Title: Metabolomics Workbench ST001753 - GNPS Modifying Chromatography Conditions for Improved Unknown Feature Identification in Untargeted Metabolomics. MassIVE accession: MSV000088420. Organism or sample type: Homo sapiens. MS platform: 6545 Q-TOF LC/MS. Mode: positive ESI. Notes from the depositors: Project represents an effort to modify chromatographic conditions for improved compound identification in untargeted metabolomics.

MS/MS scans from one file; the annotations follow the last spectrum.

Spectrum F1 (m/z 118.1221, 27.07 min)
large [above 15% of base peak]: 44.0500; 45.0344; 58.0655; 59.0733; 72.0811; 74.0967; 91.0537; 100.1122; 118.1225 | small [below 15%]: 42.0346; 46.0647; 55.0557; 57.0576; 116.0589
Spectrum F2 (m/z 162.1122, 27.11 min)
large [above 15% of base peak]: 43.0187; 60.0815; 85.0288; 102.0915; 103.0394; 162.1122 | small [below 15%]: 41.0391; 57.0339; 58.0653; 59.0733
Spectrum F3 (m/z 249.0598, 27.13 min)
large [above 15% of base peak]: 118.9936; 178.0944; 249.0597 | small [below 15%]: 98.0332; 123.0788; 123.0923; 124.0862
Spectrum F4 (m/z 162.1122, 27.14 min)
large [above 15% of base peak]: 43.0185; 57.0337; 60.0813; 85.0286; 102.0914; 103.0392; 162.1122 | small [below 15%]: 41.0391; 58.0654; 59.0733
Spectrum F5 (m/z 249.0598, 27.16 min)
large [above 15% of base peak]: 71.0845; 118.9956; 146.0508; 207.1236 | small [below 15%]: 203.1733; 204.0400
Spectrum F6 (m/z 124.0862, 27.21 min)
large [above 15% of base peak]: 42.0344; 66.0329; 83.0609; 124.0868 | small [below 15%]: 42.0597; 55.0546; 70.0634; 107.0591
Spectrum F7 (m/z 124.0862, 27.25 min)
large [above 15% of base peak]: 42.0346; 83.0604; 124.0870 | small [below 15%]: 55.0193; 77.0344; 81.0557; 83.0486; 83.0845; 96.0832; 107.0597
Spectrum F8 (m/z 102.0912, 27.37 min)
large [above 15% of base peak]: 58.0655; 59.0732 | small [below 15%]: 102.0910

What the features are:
F1 (118.1221): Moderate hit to N,N-Diethylethanolamine, CCN(CC)CCO; C6H15NO as [M+H]+. The formula is firmer than the structure. Belongs to Organic nitrogen compounds / Organonitrogen compounds.
Assigned peaks: 44.0500 = C2H6N+ loss of C4H10O; 45.0344 = C2H5O+ loss of C4H11N; 46.0647 = C2H8N+ loss of C4H8O; 58.0655 = C3H8N+ loss of C3H8O; 72.0811 = C4H10N+ loss of C2H6O; 74.0967 = C4H12N+ loss of C2H4O; 100.1122 = C6H14N+ loss of H2O; 118.1225 = C6H16NO+ precursor
F2 (162.1122): Composition C7H16NO3+; not identified further. Class: Organonitrogen compounds. Confidence 1.00.
Assigned peaks: 43.0187 = C2H3O+; 57.0339 = C3H5O+; 60.0815 = C3H10N+; 85.0288 = C4H5O2+ loss of C3H11NO; 102.0915 = C5H12NO+ loss of C2H4O2; 103.0394 = C4H7O3+ loss of C3H9N; 162.1122 = C7H16NO3+ precursor
F3 (249.0598): No confident match or formula.
F4 (162.1122): Composition C7H16NO3+; not identified further. Class: Organonitrogen compounds.
Assigned peaks: 41.0391 = C3H5+; 43.0185 = C2H3O+; 57.0337 = C3H5O+; 60.0813 = C3H10N+; 85.0286 = C4H5O2+ loss of C3H11NO; 102.0914 = C5H12NO+ loss of C2H4O2; 103.0392 = C4H7O3+ loss of C3H9N; 162.1122 = C7H16NO3+ precursor
F5 (249.0598): No annotation.
F6 (124.0862): Composition C6H10N3+; not identified further.
Assigned peaks: 42.0344 = C2H4N+ loss of C4H6N2; 55.0546 = C4H7+ loss of C2H3N3; 66.0329 = C4H4N+ loss of C2H6N2; 83.0609 = C4H7N2+ loss of C2H3N; 107.0591 = C6H7N2+ loss of NH3; 124.0868 = C6H10N3+ precursor
F7 (124.0862): Composition C6H10N3+; not identified further. Confidence 1.00.
Assigned peaks: 42.0346 = C2H4N+ loss of C4H6N2; 83.0604 = C4H7N2+ loss of C2H3N; 107.0597 = C6H7N2+ loss of NH3; 124.0870 = C6H10N3+ precursor
F8 (102.0912): [M]+ of C5H12NO: Glycine betaine aldehyde, C[N+](C)(C)CC=O. Confidence 0.94.
Assigned peaks: 58.0655 = C3H8N+ dimethyliminium; 102.0910 = C5H12NO+ precursor
Structure candidates for C5H12NO [M]+, most likely first: Glycine betaine aldehyde, C[N+](C)(C)CC=O 0.94; something else 0.06
